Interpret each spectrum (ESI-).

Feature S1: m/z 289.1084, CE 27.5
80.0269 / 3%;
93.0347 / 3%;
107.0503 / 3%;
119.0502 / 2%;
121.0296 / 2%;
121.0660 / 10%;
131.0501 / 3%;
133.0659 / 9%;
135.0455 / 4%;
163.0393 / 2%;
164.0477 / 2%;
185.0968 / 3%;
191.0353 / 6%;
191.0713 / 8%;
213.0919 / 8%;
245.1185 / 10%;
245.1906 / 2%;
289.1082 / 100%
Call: Likely formula C16H18O5 ([M-H]-, ion C16H17O5-).
Annotated peaks: 80.0269 = C5H4O-•; 93.0347 = C6H5O- (C10H12O4 lost); 107.0503 = C7H7O- (C9H10O4 lost); 119.0502 = C8H7O- (C8H10O4 lost); 121.0296 = C7H5O2- (C9H12O3 lost); 121.0660 = C8H9O- (C8H8O4 lost); 131.0501 = C9H7O- (C7H10O4 lost); 133.0659 = C9H9O- (C7H8O4 lost); 135.0455 = C8H7O2- (C8H10O3 lost); 164.0477 = C9H8O3-•; 185.0968 = C13H13O- (C3H4O4 lost); 191.0353 = C10H7O4- (C6H10O lost); 191.0713 = C11H11O3- (C5H6O2 lost); 213.0919 = C14H13O2- (C2H4O3 lost); 245.1185 = C15H17O3- (CO2 lost); 289.1082 = precursor

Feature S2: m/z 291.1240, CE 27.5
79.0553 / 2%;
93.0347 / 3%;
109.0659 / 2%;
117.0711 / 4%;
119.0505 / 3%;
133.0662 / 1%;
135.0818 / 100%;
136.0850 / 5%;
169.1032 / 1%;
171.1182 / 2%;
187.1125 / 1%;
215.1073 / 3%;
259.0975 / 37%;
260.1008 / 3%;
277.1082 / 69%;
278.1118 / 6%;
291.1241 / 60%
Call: Likely formula C16H20O5 ([M-H]-, ion C16H19O5-).
Annotated peaks: 117.0711 = C9H9- (C7H10O5 lost); 135.0818 = C9H11O- (C7H8O4 lost); 259.0975 = C15H15O4- (CH4O lost); 277.1082 = C15H17O5- (CH2 lost); 291.1241 = precursor

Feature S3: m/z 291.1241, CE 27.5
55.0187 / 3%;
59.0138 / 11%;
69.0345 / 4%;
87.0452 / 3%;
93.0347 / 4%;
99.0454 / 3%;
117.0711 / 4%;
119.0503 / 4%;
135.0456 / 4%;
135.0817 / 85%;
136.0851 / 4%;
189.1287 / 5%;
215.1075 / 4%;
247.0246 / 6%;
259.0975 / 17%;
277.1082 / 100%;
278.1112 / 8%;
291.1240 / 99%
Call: Likely formula C16H20O5 ([M-H]-, ion C16H19O5-).
Annotated peaks: 59.0138 = C2H3O2-; 69.0345 = C4H5O-; 135.0817 = C9H11O- (C7H8O4 lost); 189.1287 = C13H17O- (C3H2O4 lost); 215.1075 = C14H15O2- (C2H4O3 lost); 259.0975 = C15H15O4- (CH4O lost); 277.1082 = C15H17O5- (CH2 lost); 291.1240 = precursor

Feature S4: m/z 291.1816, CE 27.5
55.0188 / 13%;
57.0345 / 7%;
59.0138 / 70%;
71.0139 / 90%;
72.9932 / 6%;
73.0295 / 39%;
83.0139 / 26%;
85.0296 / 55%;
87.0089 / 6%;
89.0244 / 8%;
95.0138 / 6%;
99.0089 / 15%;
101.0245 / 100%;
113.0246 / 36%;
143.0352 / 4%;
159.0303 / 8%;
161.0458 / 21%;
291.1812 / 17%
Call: [M-H]- of Octyl beta-D-glucopyranoside (C14H28O6); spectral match. CCCCCCCCOC1OC(CO)C(O)C(O)C1O Stereochemistry is not determined.
Annotated peaks: 59.0138 = C2H3O2-; 71.0139 = C3H3O2-; 73.0295 = C3H5O2-; 83.0139 = C4H3O2-; 85.0296 = C4H5O2-; 101.0245 = C4H5O3- (C10H22O3 lost); 113.0246 = C5H5O3- (C9H22O3 lost); 291.1812 = precursor

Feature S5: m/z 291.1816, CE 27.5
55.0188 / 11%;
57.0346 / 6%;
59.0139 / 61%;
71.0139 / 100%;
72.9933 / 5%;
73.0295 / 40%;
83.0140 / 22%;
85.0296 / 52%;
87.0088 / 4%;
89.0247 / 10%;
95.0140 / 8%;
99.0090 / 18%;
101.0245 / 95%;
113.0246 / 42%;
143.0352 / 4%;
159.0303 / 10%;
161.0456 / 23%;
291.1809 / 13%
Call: [M-H]- of Octyl beta-D-glucopyranoside (C14H28O6); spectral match. CCCCCCCCOC1OC(CO)C(O)C(O)C1O No standard was run, so an isomer is possible.
Annotated peaks: 59.0139 = C2H3O2-; 71.0139 = C3H3O2-; 73.0295 = C3H5O2-; 83.0140 = C4H3O2-; 85.0296 = C4H5O2-; 101.0245 = C4H5O3- (C10H22O3 lost); 113.0246 = C5H5O3- (C9H22O3 lost); 291.1809 = precursor

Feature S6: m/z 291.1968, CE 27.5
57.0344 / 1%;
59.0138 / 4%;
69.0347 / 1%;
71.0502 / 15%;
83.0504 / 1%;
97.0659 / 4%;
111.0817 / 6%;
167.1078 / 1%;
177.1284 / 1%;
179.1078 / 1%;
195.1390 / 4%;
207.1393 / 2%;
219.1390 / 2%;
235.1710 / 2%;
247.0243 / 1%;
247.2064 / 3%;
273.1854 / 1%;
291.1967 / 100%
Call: Ion formula C18H27O3-; adduct and structure open.
Annotated peaks: 57.0344 = C3H5O-; 59.0138 = C2H3O2-; 69.0347 = C4H5O-; 71.0502 = C4H7O-; 83.0504 = C5H7O-; 97.0659 = C6H9O- (C12H18O2 lost); 111.0817 = C7H11O- (C11H16O2 lost); 167.1078 = C10H15O2- (C8H12O lost); 177.1284 = C12H17O- (C6H10O2 lost); 179.1078 = C11H15O2- (C7H12O lost); 195.1390 = C12H19O2- (C6H8O lost); 207.1393 = C13H19O2- (C5H8O lost); 219.1390 = C14H19O2- (C4H8O lost); 235.1710 = C15H23O2- (C3H4O lost); 291.1967 = precursor

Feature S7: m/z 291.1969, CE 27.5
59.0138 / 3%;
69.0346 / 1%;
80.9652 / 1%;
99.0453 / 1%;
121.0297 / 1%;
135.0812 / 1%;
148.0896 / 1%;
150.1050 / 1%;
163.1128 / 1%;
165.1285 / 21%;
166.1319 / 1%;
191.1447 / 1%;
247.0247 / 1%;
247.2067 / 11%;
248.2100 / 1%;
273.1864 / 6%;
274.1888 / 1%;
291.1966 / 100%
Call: Ion formula C18H27O3-; adduct and structure open.
Annotated peaks: 59.0138 = C2H3O2-; 69.0346 = C4H5O-; 163.1128 = C11H15O- (C7H12O2 lost); 165.1285 = C11H17O- (C7H10O2 lost); 247.2067 = C17H27O- (CO2 lost); 273.1864 = C18H25O2- (H2O lost); 291.1966 = precursor

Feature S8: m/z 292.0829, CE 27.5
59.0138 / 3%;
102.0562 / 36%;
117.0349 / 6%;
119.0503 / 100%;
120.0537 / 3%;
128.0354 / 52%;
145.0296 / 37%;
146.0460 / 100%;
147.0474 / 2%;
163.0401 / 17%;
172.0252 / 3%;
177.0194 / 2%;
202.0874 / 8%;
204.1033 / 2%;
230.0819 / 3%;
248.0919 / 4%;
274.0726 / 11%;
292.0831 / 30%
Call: Ion formula C14H14NO6-; adduct and structure open.
Annotated peaks: 102.0562 = C4H8NO2- (C10H6O4 lost); 117.0349 = C8H5O- (C6H9NO5 lost); 119.0503 = C8H7O- (C6H7NO5 lost); 128.0354 = C5H6NO3- (C9H8O3 lost); 145.0296 = C9H5O2- (C5H9NO4 lost); 146.0460 = C5H8NO4- (C9H6O2 lost); 163.0401 = C9H7O3- (C5H7NO3 lost); 202.0874 = C12H12NO2- (C2H2O4 lost); 274.0726 = C14H12NO5- (H2O lost); 292.0831 = precursor

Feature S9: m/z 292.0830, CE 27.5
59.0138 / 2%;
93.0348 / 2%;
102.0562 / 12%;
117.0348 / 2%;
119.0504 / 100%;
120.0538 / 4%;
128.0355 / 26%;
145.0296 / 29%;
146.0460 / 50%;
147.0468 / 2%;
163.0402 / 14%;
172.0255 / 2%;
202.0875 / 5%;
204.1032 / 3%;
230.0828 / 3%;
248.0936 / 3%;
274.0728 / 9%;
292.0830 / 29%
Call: Ion formula C14H14NO6-; adduct and structure open. Class: Carboxylic acids and derivatives.
Annotated peaks: 102.0562 = C4H8NO2- (C10H6O4 lost); 119.0504 = C8H7O- (C6H7NO5 lost); 128.0355 = C5H6NO3- (C9H8O3 lost); 145.0296 = C9H5O2- (C5H9NO4 lost); 146.0460 = C5H8NO4- (C9H6O2 lost); 163.0402 = C9H7O3- (C5H7NO3 lost); 202.0875 = C12H12NO2- (C2H2O4 lost); 274.0728 = C14H12NO5- (H2O lost); 292.0830 = precursor

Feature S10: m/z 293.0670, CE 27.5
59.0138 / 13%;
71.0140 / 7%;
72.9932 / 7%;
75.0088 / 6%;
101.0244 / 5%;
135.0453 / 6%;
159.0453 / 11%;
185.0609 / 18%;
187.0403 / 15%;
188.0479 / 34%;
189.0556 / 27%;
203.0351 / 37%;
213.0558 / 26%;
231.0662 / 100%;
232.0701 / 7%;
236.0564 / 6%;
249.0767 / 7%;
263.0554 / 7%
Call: Likely formula C14H14O7 ([M-H]-, ion C14H13O7-).
Annotated peaks: 59.0138 = C2H3O2-; 71.0140 = C3H3O2-; 72.9932 = C2HO3-; 75.0088 = C2H3O3-; 101.0244 = C4H5O3- (C10H8O4 lost); 135.0453 = C8H7O2- (C6H6O5 lost); 159.0453 = C10H7O2- (C4H6O5 lost); 185.0609 = C12H9O2- (C2H4O5 lost); 187.0403 = C11H7O3- (C3H6O4 lost); 188.0479 = C11H8O3-•; 189.0556 = C11H9O3- (C3H4O4 lost); 203.0351 = C11H7O4- (C3H6O3 lost); 213.0558 = C13H9O3- (CH4O4 lost); 231.0662 = C13H11O4- (CH2O3 lost); 249.0767 = C13H13O5- (CO2 lost)
Chance of each structure for C14H14O7 [M-H]-: cyclic dehypoxanthinylfutalosine, O=C(O)c1ccc2c(c1)C(=O)CCC21OC(O)C(O)C1O 44%; other 56%

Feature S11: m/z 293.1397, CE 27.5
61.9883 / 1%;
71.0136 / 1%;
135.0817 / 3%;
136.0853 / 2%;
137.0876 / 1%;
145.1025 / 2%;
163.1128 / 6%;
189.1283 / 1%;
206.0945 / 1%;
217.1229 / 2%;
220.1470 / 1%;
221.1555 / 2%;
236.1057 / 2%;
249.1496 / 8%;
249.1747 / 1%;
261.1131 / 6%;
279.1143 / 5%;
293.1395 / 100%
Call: Ion formula C16H21O5-; adduct and structure open.
Annotated peaks: 71.0136 = C3H3O2-; 135.0817 = C9H11O- (C7H10O4 lost); 145.1025 = C11H13- (C5H8O5 lost); 163.1128 = C11H15O- (C5H6O4 lost); 189.1283 = C13H17O- (C3H4O4 lost); 220.1470 = C14H20O2-•; 221.1555 = C14H21O2- (C2O3 lost); 236.1057 = C13H16O4-•; 249.1496 = C15H21O3- (CO2 lost); 261.1131 = C15H17O4- (CH4O lost); 293.1395 = precursor

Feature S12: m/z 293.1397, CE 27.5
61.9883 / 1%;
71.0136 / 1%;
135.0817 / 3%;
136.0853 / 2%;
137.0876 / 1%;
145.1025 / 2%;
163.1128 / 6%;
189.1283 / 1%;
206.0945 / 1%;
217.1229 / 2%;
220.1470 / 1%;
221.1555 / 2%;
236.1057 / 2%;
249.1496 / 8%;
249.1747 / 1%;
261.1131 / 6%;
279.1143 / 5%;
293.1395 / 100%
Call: Ion formula C16H21O5-; adduct and structure open.
Annotated peaks: 71.0136 = C3H3O2-; 135.0817 = C9H11O- (C7H10O4 lost); 145.1025 = C11H13- (C5H8O5 lost); 163.1128 = C11H15O- (C5H6O4 lost); 189.1283 = C13H17O- (C3H4O4 lost); 220.1470 = C14H20O2-•; 221.1555 = C14H21O2- (C2O3 lost); 236.1057 = C13H16O4-•; 249.1496 = C15H21O3- (CO2 lost); 261.1131 = C15H17O4- (CH4O lost); 293.1395 = precursor

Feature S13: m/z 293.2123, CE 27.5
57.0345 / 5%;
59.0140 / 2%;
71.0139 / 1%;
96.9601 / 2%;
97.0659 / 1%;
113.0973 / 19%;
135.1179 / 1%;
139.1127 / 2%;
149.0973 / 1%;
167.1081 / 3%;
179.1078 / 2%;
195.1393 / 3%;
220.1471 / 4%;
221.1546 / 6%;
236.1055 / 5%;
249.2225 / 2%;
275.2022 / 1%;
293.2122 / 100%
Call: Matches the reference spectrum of FA 18:3;O: C18H30O3, ion [M-H]-.
Annotated peaks: 113.0973 = C7H13O- (C11H16O2 lost); 135.1179 = C10H15- (C8H14O3 lost); 139.1127 = C9H15O- (C9H14O2 lost); 149.0973 = C10H13O- (C8H16O2 lost); 167.1081 = C10H15O2- (C8H14O lost); 179.1078 = C11H15O2- (C7H14O lost); 195.1393 = C12H19O2- (C6H10O lost); 220.1471 = C14H20O2-•; 221.1546 = C14H21O2- (C4H8O lost); 249.2225 = C17H29O- (CO2 lost); 275.2022 = C18H27O2- (H2O lost); 293.2122 = precursor

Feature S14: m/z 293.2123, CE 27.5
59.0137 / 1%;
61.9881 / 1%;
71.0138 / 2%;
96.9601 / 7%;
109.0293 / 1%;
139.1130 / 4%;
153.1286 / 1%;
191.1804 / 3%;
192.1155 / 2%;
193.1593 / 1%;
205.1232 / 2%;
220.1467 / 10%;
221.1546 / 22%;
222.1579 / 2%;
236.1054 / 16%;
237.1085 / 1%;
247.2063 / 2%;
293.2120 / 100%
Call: Ion formula C18H29O3-; adduct and structure open.
Annotated peaks: 59.0137 = C2H3O2-; 71.0138 = C3H3O2-; 109.0293 = C6H5O2- (C12H24O lost); 139.1130 = C9H15O- (C9H14O2 lost); 153.1286 = C10H17O- (C8H12O2 lost); 191.1804 = C14H23- (C4H6O3 lost); 192.1155 = C12H16O2-•; 205.1232 = C13H17O2- (C5H12O lost); 220.1467 = C14H20O2-•; 221.1546 = C14H21O2- (C4H8O lost); 293.2120 = precursor

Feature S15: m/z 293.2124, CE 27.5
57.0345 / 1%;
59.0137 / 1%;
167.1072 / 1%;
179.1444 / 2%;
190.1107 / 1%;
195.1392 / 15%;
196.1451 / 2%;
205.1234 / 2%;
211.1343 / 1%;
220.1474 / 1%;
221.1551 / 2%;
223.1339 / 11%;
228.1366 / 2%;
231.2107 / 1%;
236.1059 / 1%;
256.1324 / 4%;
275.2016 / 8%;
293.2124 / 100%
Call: Ion formula C18H29O3-; adduct and structure open.
Annotated peaks: 57.0345 = C3H5O-; 59.0137 = C2H3O2-; 179.1444 = C12H19O- (C6H10O2 lost); 195.1392 = C12H19O2- (C6H10O lost); 205.1234 = C13H17O2- (C5H12O lost); 211.1343 = C12H19O3- (C6H10 lost); 221.1551 = C14H21O2- (C4H8O lost); 223.1339 = C13H19O3- (C5H10 lost); 275.2016 = C18H27O2- (H2O lost); 293.2124 = precursor

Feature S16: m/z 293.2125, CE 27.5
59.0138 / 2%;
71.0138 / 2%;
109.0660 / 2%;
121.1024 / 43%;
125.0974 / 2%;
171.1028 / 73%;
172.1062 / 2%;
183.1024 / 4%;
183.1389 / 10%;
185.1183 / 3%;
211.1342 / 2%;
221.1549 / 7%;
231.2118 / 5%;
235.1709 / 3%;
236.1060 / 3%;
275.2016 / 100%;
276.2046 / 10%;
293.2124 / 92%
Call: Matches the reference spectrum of FA 18:3;O: C18H30O3, ion [M-H]-. Only the carbons, unsaturation and extra oxygens of the chain are known.
Annotated peaks: 59.0138 = C2H3O2-; 121.1024 = C9H13- (C9H16O3 lost); 171.1028 = C9H15O3- (C9H14 lost); 185.1183 = C10H17O3- (C8H12 lost); 231.2118 = C17H27- (CH2O3 lost); 275.2016 = C18H27O2- (H2O lost); 293.2124 = precursor

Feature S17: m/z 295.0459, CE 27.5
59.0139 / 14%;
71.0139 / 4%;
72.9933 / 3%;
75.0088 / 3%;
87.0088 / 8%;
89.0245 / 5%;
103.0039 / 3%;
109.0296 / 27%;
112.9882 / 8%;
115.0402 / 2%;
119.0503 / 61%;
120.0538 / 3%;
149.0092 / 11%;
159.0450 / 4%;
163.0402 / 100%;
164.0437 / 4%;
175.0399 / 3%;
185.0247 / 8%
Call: Likely formula C13H12O8 ([M-H]-, ion C13H11O8-).
Annotated peaks: 59.0139 = C2H3O2-; 71.0139 = C3H3O2-; 87.0088 = C3H3O3-; 89.0245 = C3H5O3-; 109.0296 = C6H5O2- (C7H6O6 lost); 112.9882 = C4HO4- (C9H10O4 lost); 119.0503 = C8H7O- (C5H4O7 lost); 149.0092 = C4H5O6- (C9H6O2 lost); 163.0402 = C9H7O3- (C4H4O5 lost)
Chance of each structure for C13H12O8 [M-H]-: Coutaric acid, O=C(C=Cc1ccc(O)cc1)OC(C(=O)O)C(O)C(=O)O 46%; O=C(C=Cc1ccc(O)cc1)OC(=O)C(O)C(O)C(=O)O 5%; other 49%

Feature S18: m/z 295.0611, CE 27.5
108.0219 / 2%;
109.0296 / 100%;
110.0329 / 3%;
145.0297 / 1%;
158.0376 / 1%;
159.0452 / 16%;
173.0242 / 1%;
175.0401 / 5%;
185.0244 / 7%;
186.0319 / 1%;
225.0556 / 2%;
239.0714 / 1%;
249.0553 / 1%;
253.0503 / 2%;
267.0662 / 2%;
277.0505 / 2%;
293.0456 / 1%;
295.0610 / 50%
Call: Likely formula C17H12O5 ([M-H]-, ion C17H11O5-).
Annotated peaks: 109.0296 = C6H5O2- (C11H6O3 lost); 159.0452 = C10H7O2- (C7H4O3 lost); 175.0401 = C10H7O3- (C7H4O2 lost); 295.0610 = precursor

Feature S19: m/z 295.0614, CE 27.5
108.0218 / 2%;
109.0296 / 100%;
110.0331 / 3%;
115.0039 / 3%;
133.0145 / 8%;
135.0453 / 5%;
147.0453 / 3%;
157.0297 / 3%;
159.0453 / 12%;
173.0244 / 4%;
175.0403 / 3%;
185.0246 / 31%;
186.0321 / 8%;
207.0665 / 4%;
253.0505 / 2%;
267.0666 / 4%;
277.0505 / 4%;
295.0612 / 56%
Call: Ion formula C17H11O5-; adduct and structure open.
Annotated peaks: 109.0296 = C6H5O2- (C11H6O3 lost); 159.0453 = C10H7O2- (C7H4O3 lost); 295.0612 = precursor

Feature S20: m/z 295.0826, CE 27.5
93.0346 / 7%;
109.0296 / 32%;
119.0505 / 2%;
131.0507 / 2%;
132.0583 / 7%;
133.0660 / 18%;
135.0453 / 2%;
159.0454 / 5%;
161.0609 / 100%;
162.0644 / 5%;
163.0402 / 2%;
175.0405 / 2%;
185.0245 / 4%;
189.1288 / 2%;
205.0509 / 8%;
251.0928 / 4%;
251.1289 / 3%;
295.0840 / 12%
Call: Likely formula C14H16O7 ([M-H]-, ion C14H15O7-).
Annotated peaks: 93.0346 = C6H5O-; 109.0296 = C6H5O2- (C8H10O5 lost); 133.0660 = C9H9O- (C5H6O6 lost); 159.0454 = C10H7O2- (C4H8O5 lost); 161.0609 = C10H9O2- (C4H6O5 lost); 205.0509 = C11H9O4- (C3H6O3 lost); 251.0928 = C13H15O5- (CO2 lost); 295.0840 = precursor
Chance of each structure for C14H16O7 [M-H]-: O=C1CC(c2ccc(O)cc2)C2(OCC(O)C(O)C2O)O1 21%; O=C1CC(c2ccc(O)cc2)C(C(=O)C(O)C(O)CO)O1 6%; other 73%

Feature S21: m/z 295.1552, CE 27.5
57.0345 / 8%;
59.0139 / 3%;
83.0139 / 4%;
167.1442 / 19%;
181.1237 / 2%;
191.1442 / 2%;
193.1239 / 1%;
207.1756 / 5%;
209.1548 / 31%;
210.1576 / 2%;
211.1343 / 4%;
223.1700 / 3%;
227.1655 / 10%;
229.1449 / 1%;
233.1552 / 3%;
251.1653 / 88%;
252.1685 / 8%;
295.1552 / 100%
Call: Likely formula C16H24O5 ([M-H]-, ion C16H23O5-).
Annotated peaks: 57.0345 = C3H5O-; 83.0139 = C4H3O2-; 167.1442 = C11H19O- (C5H4O4 lost); 207.1756 = C14H23O- (C2O4 lost); 209.1548 = C13H21O2- (C3H2O3 lost); 211.1343 = C12H19O3- (C4H4O2 lost); 251.1653 = C15H23O3- (CO2 lost); 295.1552 = precursor
Chance of each structure for C16H24O5 [M-H]-: O=C(O)CCCCCCCCCCc1cc(O)cc(=O)o1 (in silico) 8%; CC(=O)C1=C(O)CC(CCCCCCCCC=O)OC1=O (in silico) 5%; other 87%

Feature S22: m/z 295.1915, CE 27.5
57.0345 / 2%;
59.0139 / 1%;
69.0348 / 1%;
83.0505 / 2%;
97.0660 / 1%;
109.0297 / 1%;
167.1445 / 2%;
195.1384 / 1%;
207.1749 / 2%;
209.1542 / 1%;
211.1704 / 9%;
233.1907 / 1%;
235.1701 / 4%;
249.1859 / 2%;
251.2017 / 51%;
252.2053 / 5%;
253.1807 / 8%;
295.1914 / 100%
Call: Likely formula C17H28O4 ([M-H]-, ion C17H27O4-).
Annotated peaks: 57.0345 = C3H5O-; 211.1704 = C13H23O2- (C4H4O2 lost); 235.1701 = C15H23O2- (C2H4O2 lost); 249.1859 = C16H25O2- (CH2O2 lost); 251.2017 = C16H27O2- (CO2 lost); 253.1807 = C15H25O3- (C2H2O lost); 295.1914 = precursor

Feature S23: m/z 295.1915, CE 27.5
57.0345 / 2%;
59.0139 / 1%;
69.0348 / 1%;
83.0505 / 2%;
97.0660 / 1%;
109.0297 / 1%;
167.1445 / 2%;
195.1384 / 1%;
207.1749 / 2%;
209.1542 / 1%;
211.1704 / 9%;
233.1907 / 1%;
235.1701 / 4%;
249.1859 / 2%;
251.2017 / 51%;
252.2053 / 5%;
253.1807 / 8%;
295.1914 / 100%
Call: Likely formula C17H28O4 ([M-H]-, ion C17H27O4-).
Annotated peaks: 57.0345 = C3H5O-; 211.1704 = C13H23O2- (C4H4O2 lost); 235.1701 = C15H23O2- (C2H4O2 lost); 249.1859 = C16H25O2- (CH2O2 lost); 251.2017 = C16H27O2- (CO2 lost); 253.1807 = C15H25O3- (C2H2O lost); 295.1914 = precursor

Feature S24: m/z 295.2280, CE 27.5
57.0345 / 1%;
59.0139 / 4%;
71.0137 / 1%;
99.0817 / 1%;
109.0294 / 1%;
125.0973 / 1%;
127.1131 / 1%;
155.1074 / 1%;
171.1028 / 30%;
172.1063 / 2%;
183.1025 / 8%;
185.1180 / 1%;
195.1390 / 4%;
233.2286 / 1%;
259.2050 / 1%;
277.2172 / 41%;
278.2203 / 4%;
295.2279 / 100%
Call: Ion formula C18H31O3-; adduct and structure open. Class: Fatty Acyls.
Annotated peaks: 59.0139 = C2H3O2-; 171.1028 = C9H15O3- (C9H16 lost); 183.1025 = C10H15O3- (C8H16 lost); 195.1390 = C12H19O2- (C6H12O lost); 277.2172 = C18H29O2- (H2O lost); 295.2279 = precursor

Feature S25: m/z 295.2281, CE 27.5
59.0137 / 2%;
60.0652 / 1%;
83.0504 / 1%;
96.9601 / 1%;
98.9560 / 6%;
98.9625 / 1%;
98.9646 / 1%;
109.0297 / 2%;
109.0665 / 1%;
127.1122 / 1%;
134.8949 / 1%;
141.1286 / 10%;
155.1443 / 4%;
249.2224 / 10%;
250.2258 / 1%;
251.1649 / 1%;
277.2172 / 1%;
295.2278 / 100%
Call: Ion formula C18H31O3-; adduct and structure open.
Annotated peaks: 59.0137 = C2H3O2-; 83.0504 = C5H7O-; 109.0297 = C6H5O2- (C12H26O lost); 109.0665 = C7H9O- (C11H22O2 lost); 141.1286 = C9H17O- (C9H14O2 lost); 155.1443 = C10H19O- (C8H12O2 lost); 249.2224 = C17H29O- (CH2O2 lost); 277.2172 = C18H29O2- (H2O lost); 295.2278 = precursor

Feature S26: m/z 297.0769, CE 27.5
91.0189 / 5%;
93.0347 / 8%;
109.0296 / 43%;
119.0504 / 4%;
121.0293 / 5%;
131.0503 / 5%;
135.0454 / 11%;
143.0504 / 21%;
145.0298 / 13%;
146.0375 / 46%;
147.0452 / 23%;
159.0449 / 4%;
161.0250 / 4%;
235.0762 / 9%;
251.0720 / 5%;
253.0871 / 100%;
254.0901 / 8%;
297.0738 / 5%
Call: Ion formula C17H13O5-; adduct and structure open.
Annotated peaks: 93.0347 = C6H5O-; 109.0296 = C6H5O2- (C11H8O3 lost); 121.0293 = C7H5O2- (C10H8O3 lost); 131.0503 = C9H7O- (C8H6O4 lost); 135.0454 = C8H7O2- (C9H6O3 lost); 143.0504 = C10H7O- (C7H6O4 lost); 145.0298 = C9H5O2- (C8H8O3 lost); 146.0375 = C9H6O2-•; 147.0452 = C9H7O2- (C8H6O3 lost); 159.0449 = C10H7O2- (C7H6O3 lost); 161.0250 = C9H5O3- (C8H8O2 lost); 235.0762 = C16H11O2- (CH2O3 lost); 251.0720 = C16H11O3- (CH2O2 lost); 253.0871 = C16H13O3- (CO2 lost)

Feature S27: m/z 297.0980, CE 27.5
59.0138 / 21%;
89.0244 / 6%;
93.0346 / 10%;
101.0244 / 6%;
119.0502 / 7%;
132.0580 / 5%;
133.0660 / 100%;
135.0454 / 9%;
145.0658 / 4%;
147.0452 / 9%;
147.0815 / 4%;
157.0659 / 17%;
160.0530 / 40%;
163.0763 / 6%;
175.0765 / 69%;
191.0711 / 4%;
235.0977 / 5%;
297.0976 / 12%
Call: Likely formula C14H18O7 ([M-H]-, ion C14H17O7-).
Annotated peaks: 59.0138 = C2H3O2-; 89.0244 = C3H5O3-; 93.0346 = C6H5O-; 101.0244 = C4H5O3- (C10H12O4 lost); 119.0502 = C8H7O- (C6H10O6 lost); 133.0660 = C9H9O- (C5H8O6 lost); 135.0454 = C8H7O2- (C6H10O5 lost); 145.0658 = C10H9O- (C4H8O6 lost); 147.0452 = C9H7O2- (C5H10O5 lost); 147.0815 = C10H11O- (C4H6O6 lost); 157.0659 = C11H9O- (C3H8O6 lost); 160.0530 = C10H8O2-•; 163.0763 = C10H11O2- (C4H6O5 lost); 175.0765 = C11H11O2- (C3H6O5 lost); 191.0711 = C11H11O3- (C3H6O4 lost); 235.0977 = C13H15O4- (CH2O3 lost); 297.0976 = precursor

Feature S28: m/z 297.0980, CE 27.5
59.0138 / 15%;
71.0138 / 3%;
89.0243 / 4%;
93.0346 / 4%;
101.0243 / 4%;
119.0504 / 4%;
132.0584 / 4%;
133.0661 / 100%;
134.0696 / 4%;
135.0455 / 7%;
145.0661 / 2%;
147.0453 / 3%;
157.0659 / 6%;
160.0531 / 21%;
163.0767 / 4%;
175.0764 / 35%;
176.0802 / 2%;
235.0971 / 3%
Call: Likely formula C14H18O7 ([M-H]-, ion C14H17O7-).
Annotated peaks: 59.0138 = C2H3O2-; 93.0346 = C6H5O-; 101.0243 = C4H5O3- (C10H12O4 lost); 119.0504 = C8H7O- (C6H10O6 lost); 133.0661 = C9H9O- (C5H8O6 lost); 135.0455 = C8H7O2- (C6H10O5 lost); 157.0659 = C11H9O- (C3H8O6 lost); 160.0531 = C10H8O2-•; 175.0764 = C11H11O2- (C3H6O5 lost)

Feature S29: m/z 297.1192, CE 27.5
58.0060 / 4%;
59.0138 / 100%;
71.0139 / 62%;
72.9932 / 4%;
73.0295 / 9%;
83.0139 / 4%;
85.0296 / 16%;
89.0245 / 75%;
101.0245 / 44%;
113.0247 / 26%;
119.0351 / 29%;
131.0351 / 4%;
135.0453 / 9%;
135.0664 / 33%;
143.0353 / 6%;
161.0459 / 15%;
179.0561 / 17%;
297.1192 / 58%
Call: Ion formula C11H21O9-; adduct and structure open.
Annotated peaks: 59.0138 = C2H3O2-; 71.0139 = C3H3O2-; 73.0295 = C3H5O2-; 83.0139 = C4H3O2-; 85.0296 = C4H5O2-; 89.0245 = C3H5O3-; 101.0245 = C4H5O3- (C7H16O6 lost); 113.0247 = C5H5O3- (C6H16O6 lost); 119.0351 = C4H7O4- (C7H14O5 lost); 131.0351 = C5H7O4- (C6H14O5 lost); 135.0453 = C8H7O2- (C3H14O7 lost); 135.0664 = C5H11O4- (C6H10O5 lost); 143.0353 = C6H7O4- (C5H14O5 lost); 161.0459 = C6H9O5- (C5H12O4 lost); 179.0561 = C6H11O6- (C5H10O3 lost); 297.1192 = precursor

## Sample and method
Organism listed for the study: Nephrolepis auriculata
Acquired on: Q Exactive
Project: Reference metabolome of Nephrolepis auriculata, several tissues, redundant spectra removed
